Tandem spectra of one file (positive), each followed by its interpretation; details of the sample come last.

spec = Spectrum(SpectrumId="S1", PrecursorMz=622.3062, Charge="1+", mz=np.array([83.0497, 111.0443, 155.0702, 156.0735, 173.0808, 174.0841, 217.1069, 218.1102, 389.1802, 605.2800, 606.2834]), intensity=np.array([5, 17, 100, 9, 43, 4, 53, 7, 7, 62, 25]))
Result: Peaks explained: 605.2800 C28H45O14+, 217.1069 C10H17O5+, 173.0808 C8H13O4+, 155.0702 C8H11O3+. Ion C28H48NO14+, likely [M+NH4]+ of C28H44O14; structure open. Retention 299 s.

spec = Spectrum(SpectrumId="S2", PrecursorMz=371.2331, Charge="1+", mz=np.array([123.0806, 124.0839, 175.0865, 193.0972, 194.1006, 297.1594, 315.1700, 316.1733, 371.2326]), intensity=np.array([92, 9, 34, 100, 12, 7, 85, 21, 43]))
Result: Fragment formulas: 315.1700 C18H23N2O3+, 193.0972 C10H13N2O2+, 175.0865 C10H11N2O+, 123.0806 C8H11O+. Ion C22H31N2O3+, likely [M+H]+ of C22H30N2O3; structure open. Retention 343 s.

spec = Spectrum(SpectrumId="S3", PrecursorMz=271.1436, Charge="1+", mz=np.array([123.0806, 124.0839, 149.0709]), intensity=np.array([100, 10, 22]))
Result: Fragments: 149.0709 C8H9N2O+, 123.0806 C8H11O+. Tentative composition C16H19N2O2+. Retention 335 s.

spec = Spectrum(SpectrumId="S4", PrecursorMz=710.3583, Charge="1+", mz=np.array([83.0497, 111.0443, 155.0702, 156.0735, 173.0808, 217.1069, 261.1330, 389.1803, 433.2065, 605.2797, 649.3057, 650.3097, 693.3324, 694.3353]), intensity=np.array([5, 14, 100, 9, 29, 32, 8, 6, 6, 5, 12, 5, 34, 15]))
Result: Ion C32H56NO16+, likely [M+NH4]+ of C32H52O16; structure open. Class: Carboxylic acids and derivatives. Retention 300 s.

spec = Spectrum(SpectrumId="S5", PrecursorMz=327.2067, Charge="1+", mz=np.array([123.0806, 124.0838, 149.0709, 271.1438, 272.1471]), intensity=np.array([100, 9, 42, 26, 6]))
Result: Main product ions: 271.1438 C16H19N2O2+, 149.0709 C8H9N2O+, 123.0806 C8H11O+. Ion C20H27N2O2+, likely [M+H]+ of C20H26N2O2; structure open. Retention 318 s.

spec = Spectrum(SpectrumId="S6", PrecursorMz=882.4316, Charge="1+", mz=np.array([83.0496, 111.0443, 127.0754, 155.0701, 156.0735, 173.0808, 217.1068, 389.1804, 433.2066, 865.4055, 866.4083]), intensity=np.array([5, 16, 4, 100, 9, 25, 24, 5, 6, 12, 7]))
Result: Ion C40H68NO20+, likely [M+NH4]+ of C40H64O20; structure open. Retention 329 s.

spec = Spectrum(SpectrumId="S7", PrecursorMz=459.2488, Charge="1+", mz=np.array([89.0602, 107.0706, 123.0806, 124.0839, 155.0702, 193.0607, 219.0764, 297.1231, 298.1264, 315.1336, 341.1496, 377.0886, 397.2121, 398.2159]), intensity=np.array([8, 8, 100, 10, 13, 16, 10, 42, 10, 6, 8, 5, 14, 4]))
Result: Fragment formulas: 397.2121 C23H29N2O4+, 297.1231 C17H17N2O3+, 193.0607 C9H9N2O3+, 123.0806 C8H11O+. Ion C25H35N2O6+, likely [M+H]+ of C25H34N2O6; structure open. Retention 340 s.

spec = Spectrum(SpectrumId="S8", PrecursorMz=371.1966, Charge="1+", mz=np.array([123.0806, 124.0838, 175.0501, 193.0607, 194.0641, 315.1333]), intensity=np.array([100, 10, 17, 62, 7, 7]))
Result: Assigned ions: 315.1333 C17H19N2O4+, 193.0607 C9H9N2O3+, 175.0501 C9H7N2O2+, 123.0806 C8H11O+. Ion C21H27N2O4+, likely [M+H]+ of C21H26N2O4; structure open. Retention 381 s.

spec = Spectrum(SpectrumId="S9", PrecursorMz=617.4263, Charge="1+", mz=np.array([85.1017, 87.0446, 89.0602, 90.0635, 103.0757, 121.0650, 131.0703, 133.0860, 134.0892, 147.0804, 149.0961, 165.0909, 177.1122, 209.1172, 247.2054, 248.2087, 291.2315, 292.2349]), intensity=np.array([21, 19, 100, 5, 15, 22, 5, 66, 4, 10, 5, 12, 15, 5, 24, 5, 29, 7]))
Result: Assigned ions: 291.2315 C19H31O2+, 133.0860 C6H13O3+, 89.0602 C4H9O2+. Nonoxynol-9, CCCCCCCCCc1ccc(OCCOCCOCCOCCOCCOCCOCCOCCOCCO)cc1 or a close isomer (C33H60O10, [M+H]+). Retention 399 s.
Ranked candidates for C33H60O10 [M+H]+: Nonoxynol-9, CCCCCCCCCc1ccc(OCCOCCOCCOCCOCCOCCOCCOCCOCCO)cc1: 0.38 | CCC(C)CC(C)(CC)c1ccc(OCCOCCOCCOCCOCCOCCOCCOCCOCCO)cc1: 0.13 | CCC(C)CCC(CC)c1ccc(OCCOCCOCCOCCOCCOCCOCCOCCOCCO)cc1: 0.09 | CCCCCCC(C)(C)c1ccc(OCCOCCOCCOCCOCCOCCOCCOCCOCCO)cc1: 0.06 | not listed: 0.34

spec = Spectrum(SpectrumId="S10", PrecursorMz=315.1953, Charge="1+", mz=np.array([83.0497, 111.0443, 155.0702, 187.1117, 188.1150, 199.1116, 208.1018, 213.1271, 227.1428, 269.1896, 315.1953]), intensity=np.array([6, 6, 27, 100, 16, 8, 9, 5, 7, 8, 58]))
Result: Assigned ions: 269.1896 C19H25O+, 199.1116 C14H15O+, 187.1117 C13H15O+, 155.0702 C8H11O3+. Ion C20H27O3+, likely [M+H]+ of C20H26O3; structure open. Retention 355 s.
Ranked candidates for C20H26O3 [M+H]+: CC(C)c1ccc2c(c1)C(=O)CC1C(C)(C(=O)O)CCCC21C: 0.07 | CC(C)c1ccc2c(c1)C(=O)CC1C(C)(OC=O)CCCC21C: 0.03 | not listed: 0.90

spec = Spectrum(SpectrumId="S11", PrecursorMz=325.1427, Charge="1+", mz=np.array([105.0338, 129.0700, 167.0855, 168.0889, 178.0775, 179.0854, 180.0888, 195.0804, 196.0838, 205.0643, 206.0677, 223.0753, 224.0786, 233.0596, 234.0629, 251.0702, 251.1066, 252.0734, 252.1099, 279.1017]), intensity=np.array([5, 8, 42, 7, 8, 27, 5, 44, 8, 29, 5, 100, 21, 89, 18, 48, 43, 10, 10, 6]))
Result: Ion C20H21O4+, likely [M+H]+ of C20H20O4; structure open. Retention 375 s.
Ranked candidates for C20H20O4 [M+H]+: diethyl (E)-2,3-diphenylbut-2-enedioate, CCOC(=O)C(=C(C(=O)OCC)c1ccccc1)c1ccccc1: 0.34 | not listed: 0.66

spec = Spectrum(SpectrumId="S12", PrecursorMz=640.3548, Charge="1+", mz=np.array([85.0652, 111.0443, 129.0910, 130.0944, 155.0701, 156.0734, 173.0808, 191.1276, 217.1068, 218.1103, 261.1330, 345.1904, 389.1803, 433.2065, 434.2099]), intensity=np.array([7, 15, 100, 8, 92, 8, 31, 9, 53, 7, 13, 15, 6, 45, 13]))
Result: Peaks explained: 433.2065 C20H33O10+, 217.1068 C10H17O5+, 155.0701 C8H11O3+, 129.0910 C7H13O2+. Ion C29H54NO14+, likely [M+NH4]+ of C29H50O14; structure open. Retention 306 s.

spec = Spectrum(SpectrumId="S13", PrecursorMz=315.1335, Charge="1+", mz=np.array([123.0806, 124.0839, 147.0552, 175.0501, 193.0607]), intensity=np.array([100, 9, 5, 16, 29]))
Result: Tentative composition C17H19N2O4+. Retention 383 s.

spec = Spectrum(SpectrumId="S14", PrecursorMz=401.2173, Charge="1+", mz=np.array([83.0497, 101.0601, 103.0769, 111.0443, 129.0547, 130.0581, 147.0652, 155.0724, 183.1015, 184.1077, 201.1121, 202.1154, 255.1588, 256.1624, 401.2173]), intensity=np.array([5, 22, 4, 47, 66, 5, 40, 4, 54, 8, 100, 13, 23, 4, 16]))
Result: Ion formula C20H33O8+; adduct and structure open. Retention 320 s.

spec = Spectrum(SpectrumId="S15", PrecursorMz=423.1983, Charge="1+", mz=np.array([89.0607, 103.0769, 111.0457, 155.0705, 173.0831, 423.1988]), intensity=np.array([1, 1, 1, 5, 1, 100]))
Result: Ion C20H32NaO8+, likely [M+Na]+ of C20H32O8; structure open. Another ion of the same compound would help confirm this. Retention 310 s.

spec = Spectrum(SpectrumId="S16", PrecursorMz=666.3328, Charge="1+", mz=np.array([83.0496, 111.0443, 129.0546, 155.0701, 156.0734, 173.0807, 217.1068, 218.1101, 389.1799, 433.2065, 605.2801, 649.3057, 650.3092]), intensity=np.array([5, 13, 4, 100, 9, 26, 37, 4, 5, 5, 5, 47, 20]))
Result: Ion C30H52NO15+, likely [M+NH4]+ of C30H48O15; structure open. Retention 322 s.
Ranked candidates for C30H48O15 [M+NH4]+: O=C1CCCCC(=O)OCCOCCOC(=O)CCCCC(=O)OCCOCCOC(=O)CCCCC(=O)OCCOCCO1 (in silico): 0.21 | not listed: 0.79

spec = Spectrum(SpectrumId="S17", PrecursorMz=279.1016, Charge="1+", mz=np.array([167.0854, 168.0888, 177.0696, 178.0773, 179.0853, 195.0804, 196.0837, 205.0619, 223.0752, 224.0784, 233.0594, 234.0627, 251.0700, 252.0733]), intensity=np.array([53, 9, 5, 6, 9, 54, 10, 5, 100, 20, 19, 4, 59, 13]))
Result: Ion C18H15O3+, likely [M+H]+ of C18H14O3; structure open. Retention 368 s.
Ranked candidates for C18H14O3 [M+H]+: 2-ethoxy-3-phenylnaphthalene-1,4-dione, CCOC1=C(c2ccccc2)C(=O)c2ccccc2C1=O: 0.34 | 2-ethoxy-6-phenylnaphthalene-1,4-dione, CCOC1=CC(=O)c2cc(-c3ccccc3)ccc2C1=O: 0.12 | 2-(4-ethoxyphenyl)naphthalene-1,4-dione, CCOc1ccc(C2=CC(=O)c3ccccc3C2=O)cc1: 0.05 | 2-ethoxy-5-phenylnaphthalene-1,4-dione, CCOC1=CC(=O)c2c(cccc2-c2ccccc2)C1=O: 0.03 | not listed: 0.46

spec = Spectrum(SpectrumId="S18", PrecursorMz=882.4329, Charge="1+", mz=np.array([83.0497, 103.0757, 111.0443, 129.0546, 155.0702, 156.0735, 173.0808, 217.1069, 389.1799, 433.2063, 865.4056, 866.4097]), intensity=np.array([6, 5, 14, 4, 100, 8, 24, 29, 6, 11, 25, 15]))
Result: Fragment formulas: 865.4056 C40H65O20+, 217.1069 C10H17O5+, 173.0808 C8H13O4+, 155.0702 C8H11O3+. Ion C40H68NO20+, likely [M+NH4]+ of C40H64O20; structure open. Retention 359 s.

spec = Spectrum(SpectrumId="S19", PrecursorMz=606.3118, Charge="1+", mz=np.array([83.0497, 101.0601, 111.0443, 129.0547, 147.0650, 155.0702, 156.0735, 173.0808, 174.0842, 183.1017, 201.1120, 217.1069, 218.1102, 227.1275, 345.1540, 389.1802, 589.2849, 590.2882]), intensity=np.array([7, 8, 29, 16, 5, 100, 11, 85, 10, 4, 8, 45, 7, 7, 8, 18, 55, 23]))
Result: Ion C28H48NO13+, likely [M+NH4]+ of C28H44O13; structure open. Retention 320 s.

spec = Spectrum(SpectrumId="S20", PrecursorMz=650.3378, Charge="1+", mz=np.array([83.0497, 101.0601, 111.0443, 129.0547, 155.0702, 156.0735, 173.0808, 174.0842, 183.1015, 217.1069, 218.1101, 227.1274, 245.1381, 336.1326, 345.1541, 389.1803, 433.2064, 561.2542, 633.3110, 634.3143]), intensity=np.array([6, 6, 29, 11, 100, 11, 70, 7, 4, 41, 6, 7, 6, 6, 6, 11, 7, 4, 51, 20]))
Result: Ion C30H52NO14+, likely [M+NH4]+ of C30H48O14; structure open. Retention 319 s.

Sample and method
Species: Homo sapiens
Instrument: Q Exactive
Preparation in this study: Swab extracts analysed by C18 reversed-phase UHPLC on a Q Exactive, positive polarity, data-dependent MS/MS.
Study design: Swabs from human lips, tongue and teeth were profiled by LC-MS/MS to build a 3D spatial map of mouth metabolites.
Method: C18 RP-UHPLC, Q Exactive, positive mode
Material: mouth swab
Title: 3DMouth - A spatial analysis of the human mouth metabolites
Keywords: Human, Swab, Mouth, Teeth
